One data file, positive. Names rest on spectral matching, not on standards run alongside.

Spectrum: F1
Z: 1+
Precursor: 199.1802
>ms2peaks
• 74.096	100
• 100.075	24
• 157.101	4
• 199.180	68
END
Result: Ion C11H23N2O+, likely [M+H]+ of C11H22N2O; structure open. Class: Organic carbonic acids and derivatives. Confidence 0.94. Retention time: 13.0 min.
Ranked candidates for C11H22N2O [M+H]+: 3-cyclohexyl-1,1-diethylurea, CCN(CC)C(=O)NC1CCCCC1 0.20 | other 0.80
Fragment ions: 74.096 C4H12N+ | 100.075 C5H10NO+ loss of C6H13N | 199.180 C11H23N2O+ (precursor)

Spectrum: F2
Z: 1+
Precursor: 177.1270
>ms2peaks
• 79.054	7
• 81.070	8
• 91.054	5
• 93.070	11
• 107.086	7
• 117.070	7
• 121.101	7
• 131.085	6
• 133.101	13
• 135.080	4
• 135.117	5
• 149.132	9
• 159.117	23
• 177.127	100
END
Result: Ion formula C12H17O+; adduct and structure open. Confidence 1.00. Retention time: 13.2 min.
Fragment ions: 79.054 C6H7+ loss of C6H10O | 81.070 C6H9+ loss of C6H8O | 91.054 C7H7+ loss of C5H10O | 93.070 C7H9+ loss of C5H8O | 107.086 C8H11+ loss of C4H6O | 117.070 C9H9+ loss of C3H8O | 121.101 C9H13+ loss of C3H4O | 131.085 C10H11+ loss of C2H6O | 133.101 C10H13+ loss of C2H4O | 135.080 C9H11O+ loss of C3H6 | 135.117 C10H15+ loss of C2H2O | 149.132 C11H17+ loss of CO | 159.117 C12H15+ loss of H2O | 177.127 C12H17O+ (precursor)

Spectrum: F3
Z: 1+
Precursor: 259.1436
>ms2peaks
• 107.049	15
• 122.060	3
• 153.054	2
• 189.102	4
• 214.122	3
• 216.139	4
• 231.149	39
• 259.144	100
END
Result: Ion formula C15H19N2O2+; adduct and structure open. Confidence 0.98. Retention time: 13.3 min.
Fragment ions: 107.049 C7H7O+ | 122.060 C7H8NO+ | 189.102 C11H13N2O+ loss of C4H6O | 214.122 C14H16NO+ loss of CH3NO | 216.139 C14H18NO+ loss of HNCO | 231.149 C14H19N2O+ loss of CO | 259.144 C15H19N2O2+ (precursor)

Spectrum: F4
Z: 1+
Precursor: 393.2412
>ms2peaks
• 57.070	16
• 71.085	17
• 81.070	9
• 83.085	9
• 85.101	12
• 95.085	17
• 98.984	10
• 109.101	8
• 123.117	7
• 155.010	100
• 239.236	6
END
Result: Ion formula C19H38O6P+; adduct and structure open. Class: Glycerophospholipids. Confidence 1.00. Retention time: 13.0 min.
Ranked candidates for C19H37O6P [M+H]+: CPA(16:0/0:0), CCCCCCCCCCCCCCCC(=O)OCC1COP(=O)(O)O1 0.30 | other 0.70
Fragment ions: 57.070 C4H9+ | 71.085 C5H11+ | 81.070 C6H9+ | 83.085 C6H11+ | 85.101 C6H13+ | 95.085 C7H11+ | 98.984 H4O4P+ | 109.101 C8H13+ | 123.117 C9H15+ | 155.010 C3H8O5P+ | 239.236 C16H31O+

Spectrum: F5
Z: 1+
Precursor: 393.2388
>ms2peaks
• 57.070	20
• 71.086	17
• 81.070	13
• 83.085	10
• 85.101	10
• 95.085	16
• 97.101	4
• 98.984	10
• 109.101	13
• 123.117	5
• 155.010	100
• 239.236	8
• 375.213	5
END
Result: Ion formula C19H38O6P+; adduct and structure open. Class: Glycerophospholipids. Confidence 1.00. Retention time: 12.9 min.
Ranked candidates for C19H37O6P [M+H]+: CPA(16:0/0:0), CCCCCCCCCCCCCCCC(=O)OCC1COP(=O)(O)O1 0.30 | other 0.70
Fragment ions: 57.070 C4H9+ | 71.086 C5H11+ | 81.070 C6H9+ | 83.085 C6H11+ | 85.101 C6H13+ | 95.085 C7H11+ | 97.101 C7H13+ | 98.984 H4O4P+ | 109.101 C8H13+ | 123.117 C9H15+ | 155.010 C3H8O5P+ | 239.236 C16H31O+

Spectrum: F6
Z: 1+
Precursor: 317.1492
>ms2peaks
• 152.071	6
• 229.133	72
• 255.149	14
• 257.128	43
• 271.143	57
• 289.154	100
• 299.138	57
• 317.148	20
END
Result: Ion C17H21N2O4+, likely [M+H]+ of C17H20N2O4; structure open. Class: Tetrapyrroles and derivatives. Confidence 0.86. Retention time: 13.0 min.
Ranked candidates for C17H20N2O4 [M+H]+: CCC1=C(C)C(=O)NC1=Cc1[nH]c(C=O)c(CCC(=O)O)c1C (in silico) 0.11 | CCC1=C(C)C(=Cc2[nH]c(C=O)c(CCC(=O)O)c2C)NC1=O (in silico) 0.05 | other 0.84
Fragment ions: 152.071 C8H10NO2+ | 229.133 C14H17N2O+ loss of C3H4O3 | 255.149 C16H19N2O+ loss of CH2O3 | 257.128 C15H17N2O2+ loss of C2H4O2 | 271.143 C16H19N2O2+ loss of CH2O2 | 289.154 C16H21N2O3+ loss of CO | 299.138 C17H19N2O3+ loss of H2O | 317.148 C17H21N2O4+ (precursor)

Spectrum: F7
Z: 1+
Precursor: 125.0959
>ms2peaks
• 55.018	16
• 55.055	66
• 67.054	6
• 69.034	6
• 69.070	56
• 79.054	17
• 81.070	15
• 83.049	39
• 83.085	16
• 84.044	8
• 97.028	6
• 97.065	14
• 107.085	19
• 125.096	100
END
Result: Ion formula C8H13O+; adduct and structure open. Confidence 1.00. Retention time: 13.3 min.
Fragment ions: 55.018 C3H3O+ loss of C5H10 | 55.055 C4H7+ loss of C4H6O | 67.054 C5H7+ loss of C3H6O | 69.034 C4H5O+ loss of C4H8 | 69.070 C5H9+ loss of C3H4O | 79.054 C6H7+ loss of C2H6O | 81.070 C6H9+ loss of C2H4O | 83.049 C5H7O+ loss of C3H6 | 83.085 C6H11+ loss of C2H2O | 97.065 C6H9O+ loss of C2H4 | 107.085 C8H11+ loss of H2O | 125.096 C8H13O+ (precursor)

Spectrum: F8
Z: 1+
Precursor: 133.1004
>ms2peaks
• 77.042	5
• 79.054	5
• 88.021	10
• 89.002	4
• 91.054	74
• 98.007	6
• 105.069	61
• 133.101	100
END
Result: Ion formula C10H13+; adduct and structure open. Confidence 0.92. Retention time: 13.2 min.
Fragment ions: 79.054 C6H7+ loss of C4H6 | 91.054 C7H7+ loss of C3H6 | 105.069 C8H9+ loss of C2H4 | 133.101 C10H13+ (precursor)

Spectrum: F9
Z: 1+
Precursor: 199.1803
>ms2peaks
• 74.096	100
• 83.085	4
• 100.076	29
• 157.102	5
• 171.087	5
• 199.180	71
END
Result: Ion C11H23N2O+, likely [M+H]+ of C11H22N2O; structure open. Confidence 0.94. Retention time: 13.3 min.
Ranked candidates for C11H22N2O [M+H]+: 3-cyclohexyl-1,1-diethylurea, CCN(CC)C(=O)NC1CCCCC1 0.20 | other 0.80
Fragment ions: 74.096 C4H12N+ | 83.085 C6H11+ | 100.076 C5H10NO+ loss of C6H13N | 199.180 C11H23N2O+ (precursor)

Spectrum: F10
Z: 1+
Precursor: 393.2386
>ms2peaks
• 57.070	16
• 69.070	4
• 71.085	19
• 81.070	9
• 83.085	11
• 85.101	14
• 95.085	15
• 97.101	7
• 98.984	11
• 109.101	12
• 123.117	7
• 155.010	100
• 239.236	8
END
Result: Ion formula C19H38O6P+; adduct and structure open. Class: Glycerophospholipids. Confidence 1.00. Retention time: 13.1 min.
Ranked candidates for C19H37O6P [M+H]+: CPA(16:0/0:0), CCCCCCCCCCCCCCCC(=O)OCC1COP(=O)(O)O1 0.30 | other 0.70
Fragment ions: 57.070 C4H9+ | 69.070 C5H9+ | 71.085 C5H11+ | 81.070 C6H9+ | 83.085 C6H11+ | 85.101 C6H13+ | 95.085 C7H11+ | 97.101 C7H13+ | 98.984 H4O4P+ | 109.101 C8H13+ | 123.117 C9H15+ | 155.010 C3H8O5P+ | 239.236 C16H31O+

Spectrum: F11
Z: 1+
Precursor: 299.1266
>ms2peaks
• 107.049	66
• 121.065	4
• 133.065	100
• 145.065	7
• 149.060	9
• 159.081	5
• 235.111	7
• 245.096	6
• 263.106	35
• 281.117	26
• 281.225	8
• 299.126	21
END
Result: C18H18O4, seen as [M+H]+. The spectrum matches Enterolactone, O=C1OCC(Cc2cccc(O)c2)C1Cc1cccc(O)c1 (MSI level 2). Retention time: 13.1 min.
Fragment ions: 107.049 C7H7O+ (piece *Cc1cccc(O)c1) | 121.065 C8H9O+ | 133.065 C9H9O+ | 145.065 C10H9O+ | 149.060 C9H9O2+ | 159.081 C11H11O+ | 235.111 C17H15O+ loss of CH2O2 + H2O | 245.096 C18H13O+ loss of 3 H2O | 263.106 C18H15O2+ loss of 2 H2O | 281.117 C18H17O3+ loss of H2O | 299.126 C18H19O4+ (precursor)

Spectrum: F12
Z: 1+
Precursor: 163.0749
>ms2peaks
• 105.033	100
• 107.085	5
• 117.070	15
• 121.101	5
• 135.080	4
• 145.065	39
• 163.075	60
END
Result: Ion formula C10H11O2+; adduct and structure open. Confidence 1.00. Retention time: 13.4 min.
Ranked candidates for C10H10O2 [M+H]+: Allyl benzoate, C=CCOC(=O)c1ccccc1 0.38 | Benzoylacetone, CC(=O)CC(=O)c1ccccc1 0.10 | cyclopropyl benzoate, O=C(OC1CC1)c1ccccc1 0.06 | other 0.46
Fragment ions: 105.033 C7H5O+ loss of C3H6O | 107.085 C8H11+ loss of C2O2 | 117.070 C9H9+ loss of CH2O2 | 135.080 C9H11O+ loss of CO | 145.065 C10H9O+ loss of H2O | 163.075 C10H11O2+ (precursor)

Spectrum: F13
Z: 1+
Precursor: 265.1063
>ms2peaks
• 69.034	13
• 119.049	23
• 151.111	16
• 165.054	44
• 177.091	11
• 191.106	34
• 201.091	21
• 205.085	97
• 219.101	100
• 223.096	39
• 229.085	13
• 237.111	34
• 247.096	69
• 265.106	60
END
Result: Ion formula C14H17O5+; adduct and structure open. Confidence 1.00. Retention time: 13.2 min.
Fragment ions: 69.034 C4H5O+ | 119.049 C8H7O+ | 151.111 C10H15O+ | 165.054 C9H9O3+ | 177.091 C11H13O2+ loss of C3H4O3 | 191.106 C12H15O2+ loss of C2H2O3 | 201.091 C13H13O2+ loss of CH2O2 + H2O | 205.085 C12H13O3+ loss of C2H4O2 | 219.101 C13H15O3+ loss of CH2O2 | 223.096 C12H15O4+ loss of C2H2O | 229.085 C14H13O3+ loss of 2 H2O | 237.111 C13H17O4+ loss of CO | 247.096 C14H15O4+ loss of H2O | 265.106 C14H17O5+ (precursor)

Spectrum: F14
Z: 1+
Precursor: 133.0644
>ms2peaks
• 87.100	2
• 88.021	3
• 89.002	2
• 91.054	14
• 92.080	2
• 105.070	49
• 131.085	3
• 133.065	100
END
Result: Ion formula C9H9O+; adduct and structure open. Confidence 1.00. Co-elutes with F11, which gives this ion as a fragment: possibly formed in the source. Retention time: 13.1 min.
Fragment ions: 91.054 C7H7+ loss of C2H2O | 105.070 C8H9+ loss of CO | 133.065 C9H9O+ (precursor)

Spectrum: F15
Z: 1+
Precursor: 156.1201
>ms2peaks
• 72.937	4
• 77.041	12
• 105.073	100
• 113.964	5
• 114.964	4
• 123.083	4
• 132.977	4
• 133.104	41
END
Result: Unassigned. Retention time: 12.9 min.

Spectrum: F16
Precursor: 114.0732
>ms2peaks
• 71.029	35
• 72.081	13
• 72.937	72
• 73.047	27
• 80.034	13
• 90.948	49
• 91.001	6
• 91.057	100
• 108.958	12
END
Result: Unknown. Retention time: 12.6 min.

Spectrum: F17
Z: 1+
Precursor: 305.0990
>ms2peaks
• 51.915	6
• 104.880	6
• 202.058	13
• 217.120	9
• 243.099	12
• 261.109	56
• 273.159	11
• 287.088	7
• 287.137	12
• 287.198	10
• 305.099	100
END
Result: Ion C14H18NaO6+, likely [M+Na]+ of C14H18O6; structure open. Confidence 0.93. Retention time: 12.9 min.
Fragment ions: 217.120 C12H18NaO2+ loss of C2O4 | 243.099 C13H16NaO3+ loss of CH2O3 | 261.109 C13H18NaO4+ loss of CO2 | 287.088 C14H16NaO5+ loss of H2O | 305.099 C14H18NaO6+ (precursor)

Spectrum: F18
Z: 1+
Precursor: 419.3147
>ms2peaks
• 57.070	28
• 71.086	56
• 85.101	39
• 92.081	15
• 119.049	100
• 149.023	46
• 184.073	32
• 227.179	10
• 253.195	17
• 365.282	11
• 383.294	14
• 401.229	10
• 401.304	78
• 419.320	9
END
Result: The ion is best explained as C26H43O4+. Retention time: 13.2 min.
Fragment ions: 57.070 C4H9+ | 71.086 C5H11+ | 85.101 C6H13+ | 119.049 C8H7O+ | 149.023 C8H5O3+ | 184.073 C9H12O4+• | 227.179 C17H23+ | 383.294 C26H39O2+ loss of 2 H2O | 401.304 C26H41O3+ loss of H2O

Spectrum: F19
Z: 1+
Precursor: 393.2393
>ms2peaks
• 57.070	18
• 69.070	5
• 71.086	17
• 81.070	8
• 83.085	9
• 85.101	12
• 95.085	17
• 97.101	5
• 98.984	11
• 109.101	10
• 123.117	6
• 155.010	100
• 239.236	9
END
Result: Ion formula C19H38O6P+; adduct and structure open. Confidence 1.00. Retention time: 13.4 min.
Ranked candidates for C19H37O6P [M+H]+: CPA(16:0/0:0), CCCCCCCCCCCCCCCC(=O)OCC1COP(=O)(O)O1 0.30 | other 0.70
Fragment ions: 57.070 C4H9+ | 69.070 C5H9+ | 71.086 C5H11+ | 81.070 C6H9+ | 83.085 C6H11+ | 85.101 C6H13+ | 95.085 C7H11+ | 97.101 C7H13+ | 98.984 H4O4P+ | 109.101 C8H13+ | 123.117 C9H15+ | 155.010 C3H8O5P+ | 239.236 C16H31O+

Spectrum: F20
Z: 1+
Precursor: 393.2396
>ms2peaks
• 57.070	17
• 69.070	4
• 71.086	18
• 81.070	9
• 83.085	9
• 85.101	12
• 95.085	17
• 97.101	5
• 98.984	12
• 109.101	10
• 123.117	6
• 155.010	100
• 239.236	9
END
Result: Ion formula C19H38O6P+; adduct and structure open. Class: Glycerophospholipids. Confidence 1.00. Retention time: 13.3 min.
Ranked candidates for C19H37O6P [M+H]+: CPA(16:0/0:0), CCCCCCCCCCCCCCCC(=O)OCC1COP(=O)(O)O1 0.30 | other 0.70
Fragment ions: 57.070 C4H9+ | 69.070 C5H9+ | 71.086 C5H11+ | 81.070 C6H9+ | 83.085 C6H11+ | 85.101 C6H13+ | 95.085 C7H11+ | 97.101 C7H13+ | 98.984 H4O4P+ | 109.101 C8H13+ | 123.117 C9H15+ | 155.010 C3H8O5P+ | 239.236 C16H31O+

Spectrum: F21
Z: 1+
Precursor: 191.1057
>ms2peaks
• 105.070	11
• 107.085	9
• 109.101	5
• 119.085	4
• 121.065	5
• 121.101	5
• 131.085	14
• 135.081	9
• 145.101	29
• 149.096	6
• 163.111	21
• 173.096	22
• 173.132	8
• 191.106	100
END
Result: Ion formula C12H15O2+; adduct and structure open. Confidence 1.00. Retention time: 12.7 min.
Ranked candidates: CCC=Cc1oc(O)c2c1CCC=C2 as [M+H]+ 0.09 | O=C1CC2CCC(=O)C2CC=CCCO1 as [M+H-H2O]+ 0.05 | O=C(O)CCCCCCC1=CC=CC1=O as [M+H-H2O]+ (in silico) 0.04 | other 0.82
Fragment ions: 105.070 C8H9+ loss of C4H6O2 | 107.085 C8H11+ loss of C4H4O2 | 109.101 C8H13+ loss of C4H2O2 | 119.085 C9H11+ loss of C3H4O2 | 121.065 C8H9O+ loss of C4H6O | 121.101 C9H13+ loss of C3H2O2 | 131.085 C10H11+ loss of C2H4O2 | 135.081 C9H11O+ loss of C3H4O | 145.101 C11H13+ loss of CH2O2 | 149.096 C10H13O+ loss of C2H2O | 163.111 C11H15O+ loss of CO | 173.096 C12H13O+ loss of H2O | 191.106 C12H15O2+ (precursor)

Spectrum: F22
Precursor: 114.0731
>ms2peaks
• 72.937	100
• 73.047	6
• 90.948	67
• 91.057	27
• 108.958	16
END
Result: Unknown. Retention time: 13.3 min.

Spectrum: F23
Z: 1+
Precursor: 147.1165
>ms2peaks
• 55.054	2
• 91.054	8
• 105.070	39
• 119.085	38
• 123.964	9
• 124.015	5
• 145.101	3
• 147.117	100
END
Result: Ion formula C11H15+; adduct and structure open. Confidence 1.00. Retention time: 13.1 min.
Fragment ions: 55.054 C4H7+ loss of C7H8 | 91.054 C7H7+ loss of C4H8 | 105.070 C8H9+ loss of C3H6 | 119.085 C9H11+ loss of C2H4 | 147.117 C11H15+ (precursor)

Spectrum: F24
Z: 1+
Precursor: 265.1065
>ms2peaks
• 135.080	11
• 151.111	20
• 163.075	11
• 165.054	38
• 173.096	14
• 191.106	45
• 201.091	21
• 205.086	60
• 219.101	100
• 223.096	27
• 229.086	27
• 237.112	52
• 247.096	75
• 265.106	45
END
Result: Ion formula C14H17O5+; adduct and structure open. Confidence 1.00. Retention time: 13.0 min.
Fragment ions: 135.080 C9H11O+ | 151.111 C10H15O+ | 163.075 C10H11O2+ | 165.054 C9H9O3+ | 173.096 C12H13O+ loss of C2H4O4 | 191.106 C12H15O2+ loss of C2H2O3 | 201.091 C13H13O2+ loss of CH2O2 + H2O | 205.086 C12H13O3+ loss of C2H4O2 | 219.101 C13H15O3+ loss of CH2O2 | 223.096 C12H15O4+ loss of C2H2O | 229.086 C14H13O3+ loss of 2 H2O | 237.112 C13H17O4+ loss of CO | 247.096 C14H15O4+ loss of H2O | 265.106 C14H17O5+ (precursor)

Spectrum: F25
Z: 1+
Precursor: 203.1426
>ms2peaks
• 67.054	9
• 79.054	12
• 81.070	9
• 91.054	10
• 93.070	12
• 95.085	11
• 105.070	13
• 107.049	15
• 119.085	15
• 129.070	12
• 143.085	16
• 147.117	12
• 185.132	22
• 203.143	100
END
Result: Ion formula C14H19O+; adduct and structure open. Confidence 1.00. Retention time: 13.2 min.
Fragment ions: 67.054 C5H7+ | 79.054 C6H7+ | 81.070 C6H9+ | 91.054 C7H7+ | 93.070 C7H9+ | 95.085 C7H11+ | 105.070 C8H9+ loss of C6H10O | 107.049 C7H7O+ loss of C7H12 | 119.085 C9H11+ loss of C5H8O | 129.070 C10H9+ loss of C4H10O | 143.085 C11H11+ loss of C3H8O | 147.117 C11H15+ loss of C3H4O | 185.132 C14H17+ loss of H2O | 203.143 C14H19O+ (precursor)

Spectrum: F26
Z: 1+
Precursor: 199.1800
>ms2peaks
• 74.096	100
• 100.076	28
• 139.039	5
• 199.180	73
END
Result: Ion C11H23N2O+, likely [M+H]+ of C11H22N2O; structure open. Confidence 0.94. Retention time: 12.8 min.
Ranked candidates for C11H22N2O [M+H]+: 3-cyclohexyl-1,1-diethylurea, CCN(CC)C(=O)NC1CCCCC1 0.20 | other 0.80
Fragment ions: 74.096 C4H12N+ | 100.076 C5H10NO+ loss of C6H13N | 199.180 C11H23N2O+ (precursor)

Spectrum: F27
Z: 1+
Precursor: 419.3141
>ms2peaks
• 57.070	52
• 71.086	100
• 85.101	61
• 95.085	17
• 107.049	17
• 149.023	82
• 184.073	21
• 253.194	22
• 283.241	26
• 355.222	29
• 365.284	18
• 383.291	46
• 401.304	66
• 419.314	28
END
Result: Ion formula C26H43O4+; adduct and structure open. Class: Steroids and steroid derivatives. Confidence 1.00. Retention time: 13.1 min.
Fragment ions: 57.070 C4H9+ | 71.086 C5H11+ | 85.101 C6H13+ | 95.085 C7H11+ | 107.049 C7H7O+ | 149.023 C8H5O3+ | 184.073 C9H12O4+• | 283.241 C21H31+ | 365.284 C26H37O+ loss of 3 H2O | 401.304 C26H41O3+ loss of H2O | 419.314 C26H43O4+ (precursor)

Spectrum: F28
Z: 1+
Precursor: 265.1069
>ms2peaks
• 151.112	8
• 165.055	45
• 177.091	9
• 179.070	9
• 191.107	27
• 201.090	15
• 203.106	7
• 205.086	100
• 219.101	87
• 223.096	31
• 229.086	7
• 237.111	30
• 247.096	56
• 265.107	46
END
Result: Ion formula C14H17O5+; adduct and structure open. Confidence 1.00. Retention time: 13.3 min.
Fragment ions: 151.112 C10H15O+ | 165.055 C9H9O3+ | 177.091 C11H13O2+ loss of C3H4O3 | 179.070 C10H11O3+ loss of C4H6O2 | 191.107 C12H15O2+ loss of C2H2O3 | 201.090 C13H13O2+ loss of CH2O2 + H2O | 203.106 C13H15O2+ loss of CH2O3 | 205.086 C12H13O3+ loss of C2H4O2 | 219.101 C13H15O3+ loss of CH2O2 | 223.096 C12H15O4+ loss of C2H2O | 229.086 C14H13O3+ loss of 2 H2O | 237.111 C13H17O4+ loss of CO | 247.096 C14H15O4+ loss of H2O | 265.107 C14H17O5+ (precursor)

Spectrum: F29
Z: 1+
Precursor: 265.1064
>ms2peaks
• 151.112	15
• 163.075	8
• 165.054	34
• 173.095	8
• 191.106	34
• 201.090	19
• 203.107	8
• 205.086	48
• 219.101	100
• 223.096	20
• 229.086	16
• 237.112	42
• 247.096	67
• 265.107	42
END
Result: Ion formula C14H17O5+; adduct and structure open. Confidence 1.00. Retention time: 13.1 min.
Fragment ions: 151.112 C10H15O+ | 163.075 C10H11O2+ | 165.054 C9H9O3+ | 173.095 C12H13O+ loss of C2H4O4 | 191.106 C12H15O2+ loss of C2H2O3 | 201.090 C13H13O2+ loss of CH2O2 + H2O | 203.107 C13H15O2+ loss of CH2O3 | 205.086 C12H13O3+ loss of C2H4O2 | 219.101 C13H15O3+ loss of CH2O2 | 223.096 C12H15O4+ loss of C2H2O | 229.086 C14H13O3+ loss of 2 H2O | 237.112 C13H17O4+ loss of CO | 247.096 C14H15O4+ loss of H2O | 265.107 C14H17O5+ (precursor)

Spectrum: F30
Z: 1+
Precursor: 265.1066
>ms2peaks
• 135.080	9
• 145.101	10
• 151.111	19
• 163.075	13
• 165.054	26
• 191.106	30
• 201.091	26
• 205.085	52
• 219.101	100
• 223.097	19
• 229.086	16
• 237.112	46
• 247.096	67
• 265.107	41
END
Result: Ion formula C14H17O5+; adduct and structure open. Confidence 1.00. Retention time: 12.9 min.
Fragment ions: 135.080 C9H11O+ | 145.101 C11H13+ | 151.111 C10H15O+ | 163.075 C10H11O2+ | 165.054 C9H9O3+ | 191.106 C12H15O2+ loss of C2H2O3 | 201.091 C13H13O2+ loss of CH2O2 + H2O | 205.085 C12H13O3+ loss of C2H4O2 | 219.101 C13H15O3+ loss of CH2O2 | 223.097 C12H15O4+ loss of C2H2O | 229.086 C14H13O3+ loss of 2 H2O | 237.112 C13H17O4+ loss of CO | 247.096 C14H15O4+ loss of H2O | 265.107 C14H17O5+ (precursor)

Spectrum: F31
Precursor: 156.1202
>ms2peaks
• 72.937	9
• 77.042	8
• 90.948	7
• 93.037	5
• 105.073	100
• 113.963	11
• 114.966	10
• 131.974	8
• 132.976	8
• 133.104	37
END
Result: Unknown. Retention time: 13.4 min.

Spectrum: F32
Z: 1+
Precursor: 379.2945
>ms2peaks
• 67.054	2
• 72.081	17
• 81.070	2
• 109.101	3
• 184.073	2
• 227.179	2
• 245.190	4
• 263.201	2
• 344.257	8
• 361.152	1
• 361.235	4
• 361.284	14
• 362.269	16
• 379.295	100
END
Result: Ion formula C22H39N2O3+; adduct and structure open. Confidence 0.99. Retention time: 12.9 min.
Fragment ions: 67.054 C5H7+ | 72.081 C4H10N+ | 81.070 C6H9+ | 109.101 C8H13+ | 245.190 C17H25O+ | 263.201 C17H27O2+ | 344.257 C22H34NO2+ loss of H2O + NH3 | 361.284 C22H37N2O2+ loss of H2O | 362.269 C22H36NO3+ loss of NH3 | 379.295 C22H39N2O3+ (precursor)

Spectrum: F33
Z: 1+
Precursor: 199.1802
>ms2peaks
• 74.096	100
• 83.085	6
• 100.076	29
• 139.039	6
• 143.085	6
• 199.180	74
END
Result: Ion C11H23N2O+, likely [M+H]+ of C11H22N2O; structure open. Confidence 0.94. Retention time: 12.9 min.
Ranked candidates for C11H22N2O [M+H]+: 3-cyclohexyl-1,1-diethylurea, CCN(CC)C(=O)NC1CCCCC1 0.20 | other 0.80
Fragment ions: 74.096 C4H12N+ | 83.085 C6H11+ | 100.076 C5H10NO+ loss of C6H13N | 199.180 C11H23N2O+ (precursor)

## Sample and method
Source: Homo sapiens
Sample metadata: method: LC-MS/MS positive, data-dependent MS2 setting IE2; extract: lyophilized; material: stool; treatment: omnivore diet
Title: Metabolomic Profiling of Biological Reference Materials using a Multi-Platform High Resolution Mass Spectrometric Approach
